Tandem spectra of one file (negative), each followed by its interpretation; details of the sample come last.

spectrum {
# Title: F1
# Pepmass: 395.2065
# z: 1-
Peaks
80.9653[5];349.2010[100] [C20H29O5- (CH2O2 lost)]
350.2061[2]
}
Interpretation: Composition C21H31O7-; not identified further. tR 3.8 min. Collision energy 30.

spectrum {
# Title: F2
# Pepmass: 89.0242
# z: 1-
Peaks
41.0032[2] [C2HO- (CH4O2 lost)];43.0189[15] [C2H3O- (CH2O2 lost)]
59.0137[2] [C2H3O2- (CH2O lost)];71.0138[1] [C3H3O2- (H2O lost)]
87.0087[1];89.0242[100] [precursor]
}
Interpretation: Composition C3H5O3-; not identified further. tR 3.8 min. Collision energy 30.

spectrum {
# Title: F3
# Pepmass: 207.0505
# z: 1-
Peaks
59.0138[21] [C2H3O2-];73.0293[39] [C3H5O2-]
79.9573[18];80.9652[33]
89.0247[10] [C3H5O3-];96.9598[8]
125.8737[11];127.8704[27]
133.0513[10] [C5H9O4- (C2H2O3 lost)];134.1643[7]
161.0452[100] [C6H9O5- (CH2O2 lost)];162.9828[12]
163.8470[20];165.0745[10]
166.0626[6]
}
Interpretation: Composition C7H11O7-; not identified further. tR 3.8 min. Collision energy 30.

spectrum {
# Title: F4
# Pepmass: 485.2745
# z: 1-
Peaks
80.9650[38];331.1046[2]
403.2478[25] [C24H35O5- (CH6O4 lost)];439.2690[100] [C24H39O7- (CH2O2 lost)]
440.2751[3]
}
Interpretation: Composition C25H41O9-; not identified further. tR 3.9 min. Collision energy 30.

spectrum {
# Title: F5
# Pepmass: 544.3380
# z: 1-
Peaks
80.9650[1];110.0724[1] [C5H8N3-]
154.0619[7] [C6H8N3O2-];275.1326[1]
407.2782[1];482.3371[1] [C29H44N3O3- (CH2O3 lost)]
500.3484[2] [C29H46N3O4- (CO2 lost)];544.3395[100] [precursor]
}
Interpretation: Tentative: His-CA (C30H47N3O6, [M-H]-), CC(CCC(=O)NC(Cc1c[nH]cn1)C(=O)O)C1CCC2C3C(O)CC4CC(O)CCC4(C)C3CC(O)C12C, or a close isomer. The spectrum does not separate it from His-bMCA (CC(CCC(=O)NC(Cc1c[nH]cn1)C(=O)O)C1CCC2C3C(O)C(O)C4CC(O)CCC4(C)C3CCC12C). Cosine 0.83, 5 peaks. tR 3.9 min. Collision energy 30.

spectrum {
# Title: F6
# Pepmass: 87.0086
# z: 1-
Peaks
41.0033[1] [C2HO- (CH2O2 lost)];43.0188[7] [C2H3O- (CO2 lost)]
59.0136[1] [C2H3O2- (CO lost)];87.0086[100] [precursor]
}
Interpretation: Composition C3H3O3-; not identified further. tR 3.9 min. Collision energy 30.

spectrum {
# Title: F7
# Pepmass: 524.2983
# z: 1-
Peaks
78.9589[11] [O3P-];152.9955[100] [C3H6O5P-]
171.0066[4] [C3H8O6P-];437.2664[43] [C21H42O7P- (C3H5NO2 lost)]
}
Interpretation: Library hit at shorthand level: LPS 18:0 | C24H48NO9P | [M-H]-. tR 3.9 min. Collision energy 30.

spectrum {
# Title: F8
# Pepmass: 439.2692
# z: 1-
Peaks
59.0137[50] [C2H3O2-];80.9650[1]
343.2264[1];349.2367[1]
359.2198[1];361.2368[4] [C22H33O4- (C2H6O3 lost)]
377.2282[3];379.2478[36] [C22H35O5- (C2H4O2 lost)]
380.2517[1];421.2583[11] [C24H37O6- (H2O lost)]
439.2691[100] [precursor]
}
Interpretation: Composition C24H39O7-; not identified further. tR 3.9 min. Collision energy 30.

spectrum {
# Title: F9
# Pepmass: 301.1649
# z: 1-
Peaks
59.0138[12] [C2H3O2-];73.0294[26] [C3H5O2-]
74.0247[3];79.9572[5]
80.9650[5];116.0353[2]
116.9649[2];118.9805[2]
213.0925[2];227.1285[45] [C12H19O4- (C3H6O2 lost)]
239.1642[15] [C14H23O3- (CH2O3 lost)];241.1439[61] [C13H21O4- (C2H4O2 lost)]
242.1461[2];257.1757[3] [C14H25O4- (CO2 lost)]
283.1561[8];301.1651[100] [precursor]
}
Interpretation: Composition C15H25O6-; not identified further. tR 3.9 min. Collision energy 30.

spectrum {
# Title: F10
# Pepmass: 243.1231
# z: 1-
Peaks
55.9209[4];57.0346[16] [C3H5O-]
59.0137[74] [C2H3O2-];73.0296[7] [C3H5O2-]
74.0247[17];79.9573[25]
80.9650[47];96.9611[5]
130.8359[5];139.1130[39] [C9H15O-]
155.9379[5];169.0861[10] [C9H13O3- (C3H6O2 lost)]
174.7854[5];181.1229[18] [C11H17O2- (CH2O3 lost)]
183.1022[80] [C10H15O3- (C2H4O2 lost)];199.1340[10] [C11H19O3- (CO2 lost)]
225.1124[13] [C12H17O4- (H2O lost)];243.1234[100] [precursor]
}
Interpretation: Composition C12H19O5-; not identified further. tR 3.9 min. Collision energy 30.

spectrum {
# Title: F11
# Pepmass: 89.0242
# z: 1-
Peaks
41.0032[1] [C2HO- (CH4O2 lost)];43.0189[13] [C2H3O- (CH2O2 lost)]
59.0137[2] [C2H3O2- (CH2O lost)];71.0137[1] [C3H3O2- (H2O lost)]
89.0242[100] [precursor]
}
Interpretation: Composition C3H5O3-; not identified further. tR 3.9 min. Collision energy 30.

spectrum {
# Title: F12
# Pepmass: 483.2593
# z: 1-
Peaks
61.9882[6];79.9571[5]
80.9650[13];139.8350[3]
140.1084[2];154.0621[3]
155.0812[2];255.2291[3]
389.2344[3];392.2801[10]
401.2340[15];419.2457[5]
437.2533[100] [C24H37O7- (CH2O2 lost)];438.2583[3]
}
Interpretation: Composition C25H39O9-; not identified further. tR 3.9 min. Collision energy 30.

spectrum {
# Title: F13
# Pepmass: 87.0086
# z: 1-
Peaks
41.0033[2] [C2HO- (CH2O2 lost)];43.0188[6] [C2H3O- (CO2 lost)]
87.0086[100] [precursor]
}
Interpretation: Composition C3H3O3-; not identified further. tR 3.9 min. Collision energy 30.

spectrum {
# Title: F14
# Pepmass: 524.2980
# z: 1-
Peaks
78.9589[12] [O3P-];152.9955[100] [C3H6O5P-]
171.0061[4] [C3H8O6P-];437.2663[45] [C21H42O7P- (C3H5NO2 lost)]
}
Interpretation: Composition C24H47NO9P-; not identified further. Class: Glycerophospholipids. tR 3.9 min. Collision energy 30.

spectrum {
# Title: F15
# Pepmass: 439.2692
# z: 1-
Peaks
59.0137[27] [C2H3O2-];80.9653[1]
343.2262[1];361.2363[2]
377.2302[4];379.2478[39] [C22H35O5- (C2H4O2 lost)]
380.2502[1];393.2324[3]
421.2582[6] [C24H37O6- (H2O lost)];439.2689[100] [precursor]
}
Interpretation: Composition C24H39O7-; not identified further. tR 3.9 min. Collision energy 30.

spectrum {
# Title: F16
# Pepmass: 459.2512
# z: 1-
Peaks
80.9654[4];120.0122[3]
377.1957[2];423.2737[100] [C24H39O6- (HCl lost)]
424.2778[3]
}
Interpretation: C24H40ClO6-; most likely C24H40O6 as [M+Cl]-. No structure assigned. tR 3.9 min. Collision energy 30.
Ranked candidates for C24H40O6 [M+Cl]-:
CC(CCC(=O)O)C1CCC2C3C(O)C(O)C4CC(O)CCC4(C)C3CC(O)C12C 30%
CC(C(O)CC(=O)O)C1CCC2C3C(O)CC4CC(O)CCC4(C)C3CC(O)C12C 16%
1beta-Hydroxycholic acid, CC(CCC(=O)O)C1CCC2C3C(O)CC4CC(O)CC(O)C4(C)C3CC(O)C12C 3%
not listed 51%

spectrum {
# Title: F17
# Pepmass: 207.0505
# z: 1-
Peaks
59.0138[20] [C2H3O2-];73.0294[38] [C3H5O2-]
79.9573[17];80.9653[9]
89.0246[8] [C3H5O3-];96.9594[11]
105.9007[6];120.0793[6]
125.8734[9];127.8704[25]
130.9077[6];133.0502[19] [C5H9O4- (C2H2O3 lost)]
135.8642[6];161.0449[100] [C6H9O5- (CH2O2 lost)]
162.9823[10];163.8472[9]
}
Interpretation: Composition C7H11O7-; not identified further. tR 4.0 min. Collision energy 30.

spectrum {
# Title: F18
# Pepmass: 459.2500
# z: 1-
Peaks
79.9575[3];80.9652[6]
421.2614[3];423.2741[100] [C24H39O6- (HCl lost)]
424.2738[3];459.2515[3] [precursor]
}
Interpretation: C24H40ClO6-; most likely C24H40O6 as [M+Cl]-. No structure assigned. Class: Steroids and steroid derivatives. tR 4.0 min. Collision energy 30.
Ranked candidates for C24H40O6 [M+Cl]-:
CC(CCC(=O)O)C1CCC2C3C(O)C(O)C4CC(O)CCC4(C)C3CC(O)C12C 30%
CC(C(O)CC(=O)O)C1CCC2C3C(O)CC4CC(O)CCC4(C)C3CC(O)C12C 16%
1beta-Hydroxycholic acid, CC(CCC(=O)O)C1CCC2C3C(O)CC4CC(O)CC(O)C4(C)C3CC(O)C12C 3%
not listed 51%

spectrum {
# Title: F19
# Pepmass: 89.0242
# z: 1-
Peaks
41.0032[2] [C2HO- (CH4O2 lost)];43.0189[13] [C2H3O- (CH2O2 lost)]
59.0137[3] [C2H3O2- (CH2O lost)];71.0137[1] [C3H3O2- (H2O lost)]
89.0242[100] [precursor]
}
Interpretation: Composition C3H5O3-; not identified further. tR 4.0 min. Collision energy 30.

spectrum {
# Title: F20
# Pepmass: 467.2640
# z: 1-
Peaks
403.2481[2];421.2585[100] [C24H37O6- (CH2O2 lost)]
422.2614[3]
}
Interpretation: Composition C25H39O8-; not identified further. Class: Steroids and steroid derivatives. tR 4.0 min. Collision energy 30.

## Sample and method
Source: Mus musculus
Acquired on: Thermo Orbitrap Exploris 120
Study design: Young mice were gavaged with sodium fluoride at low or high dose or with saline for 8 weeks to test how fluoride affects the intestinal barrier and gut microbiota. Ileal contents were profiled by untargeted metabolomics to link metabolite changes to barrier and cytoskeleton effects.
Material: ileal contents
Treatment: sodium fluoride (gavage)
Dose: 12 mg/kg
Extract: 80% methanol-water
Strain: C57BL/6J
Time: 8 weeks
Title: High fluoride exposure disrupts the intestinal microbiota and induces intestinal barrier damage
